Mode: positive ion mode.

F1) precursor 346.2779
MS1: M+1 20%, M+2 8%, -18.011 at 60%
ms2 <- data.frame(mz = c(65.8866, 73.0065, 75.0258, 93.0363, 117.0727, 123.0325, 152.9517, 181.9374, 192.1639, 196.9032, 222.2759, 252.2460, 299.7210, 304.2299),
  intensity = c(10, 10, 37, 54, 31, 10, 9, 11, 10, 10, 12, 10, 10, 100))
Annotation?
Not annotated. Retention 13.6 min. CE 35.

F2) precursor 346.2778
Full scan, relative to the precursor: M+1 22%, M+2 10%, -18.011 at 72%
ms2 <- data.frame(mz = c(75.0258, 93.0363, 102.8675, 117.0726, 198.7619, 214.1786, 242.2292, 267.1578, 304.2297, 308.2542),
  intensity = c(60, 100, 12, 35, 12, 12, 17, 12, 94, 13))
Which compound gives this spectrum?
Unknown. Retention 13.1 min. CE 35.

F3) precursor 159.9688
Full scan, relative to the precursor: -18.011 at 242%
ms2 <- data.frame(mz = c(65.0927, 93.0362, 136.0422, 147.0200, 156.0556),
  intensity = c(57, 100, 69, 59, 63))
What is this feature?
Not annotated. Retention 13.9 min. CE 35.

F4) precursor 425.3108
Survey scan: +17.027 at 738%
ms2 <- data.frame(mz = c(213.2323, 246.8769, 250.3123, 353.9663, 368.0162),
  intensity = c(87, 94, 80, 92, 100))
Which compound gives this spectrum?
Unassigned. Retention 13.8 min. CE 35.

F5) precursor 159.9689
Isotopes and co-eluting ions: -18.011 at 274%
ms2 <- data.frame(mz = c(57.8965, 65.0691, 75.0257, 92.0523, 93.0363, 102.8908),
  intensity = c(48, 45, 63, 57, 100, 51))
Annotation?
No annotation. Retention 13.4 min. CE 35.

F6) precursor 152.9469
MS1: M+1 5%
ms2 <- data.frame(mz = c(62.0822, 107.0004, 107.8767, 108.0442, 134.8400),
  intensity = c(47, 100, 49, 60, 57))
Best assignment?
Unassigned. Retention 14.3 min. CE 35.

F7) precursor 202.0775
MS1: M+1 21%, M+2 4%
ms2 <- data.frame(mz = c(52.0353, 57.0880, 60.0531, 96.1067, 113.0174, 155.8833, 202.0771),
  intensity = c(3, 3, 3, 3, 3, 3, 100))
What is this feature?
No confident match or formula. Retention 14.3 min. CE 35.

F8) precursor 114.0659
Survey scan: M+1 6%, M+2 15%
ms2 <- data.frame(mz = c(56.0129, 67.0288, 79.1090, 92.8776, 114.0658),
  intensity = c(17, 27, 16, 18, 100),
  annotation = c("C2H2NO+ (C2H6N2 lost)", "C3H3N2+ (CH5NO lost)", NA, NA, "C4H8N3O+ (precursor)"))
What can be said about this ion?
Ion formula C4H8N3O+; adduct and structure open. Estimated probability 0.94. Retention 13.8 min. CE 35.

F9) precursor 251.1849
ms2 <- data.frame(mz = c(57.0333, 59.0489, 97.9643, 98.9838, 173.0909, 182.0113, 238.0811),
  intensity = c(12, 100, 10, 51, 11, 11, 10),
  annotation = c("C3H5O+", "C3H7O+", NA, NA, NA, NA, NA))
What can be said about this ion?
Likely formula C12H26O5 ([M+H]+, ion C12H27O5+). Estimated probability 0.92. Retention 14.4 min. CE 35.
Structure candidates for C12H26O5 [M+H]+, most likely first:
- Tetrapropylene glycol, CC(O)COC(C)COC(C)COC(C)CO, p=0.46
- 3-[3-[3-(3-hydroxypropoxy)propoxy]propoxy]propan-1-ol, OCCCOCCCOCCCOCCCO, p=0.10
- CC(O)COCC(C)OC(C)COCC(C)O, p=0.06
- CC(O)COC(C)COCC(C)OCC(C)O, p=0.06
- 1-[2-[2-(2-hydroxypropoxy)propoxy]propoxy]propan-2-ol, CC(O)COCC(C)OCC(C)OCC(C)O, p=0.06
- other, p=0.26

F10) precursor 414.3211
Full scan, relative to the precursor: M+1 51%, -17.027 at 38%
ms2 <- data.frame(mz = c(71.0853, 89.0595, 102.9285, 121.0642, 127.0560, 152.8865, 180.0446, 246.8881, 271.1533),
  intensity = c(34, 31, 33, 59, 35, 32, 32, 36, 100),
  annotation = c("C5H11+", NA, NA, "C8H9O+", NA, NA, NA, NA, "C14H23O5+"))
What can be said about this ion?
Ion formula C23H44NO5+; adduct and structure open. Estimated probability 0.91. Retention 13.1 min. CE 35.

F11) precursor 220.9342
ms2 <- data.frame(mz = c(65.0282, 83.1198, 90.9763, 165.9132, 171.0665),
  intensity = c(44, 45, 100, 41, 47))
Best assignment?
Unassigned. Retention 14.2 min. CE 35.

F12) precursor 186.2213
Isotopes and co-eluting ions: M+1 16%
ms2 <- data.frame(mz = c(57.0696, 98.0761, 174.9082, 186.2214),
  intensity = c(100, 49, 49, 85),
  annotation = c("C4H9+", NA, NA, "C12H28N+ (precursor)"))
Annotation?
Ion formula C12H28N+; adduct and structure open. Estimated probability 1.00. Retention 13.0 min. CE 35.

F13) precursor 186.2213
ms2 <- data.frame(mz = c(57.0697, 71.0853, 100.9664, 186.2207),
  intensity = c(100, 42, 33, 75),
  annotation = c("C4H9+", "C5H11+", NA, "C12H28N+ (precursor)"))
Which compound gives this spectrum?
Ion formula C12H28N+; adduct and structure open. Likely class: Organonitrogen compounds. Estimated probability 1.00. Retention 13.1 min. CE 35.

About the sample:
Mass spectrometer: Obitrap ID-X Tribrid
Sample: run type: pooled QC; method: HILIC, positive ESI, metabolomics; material: Bone
Title: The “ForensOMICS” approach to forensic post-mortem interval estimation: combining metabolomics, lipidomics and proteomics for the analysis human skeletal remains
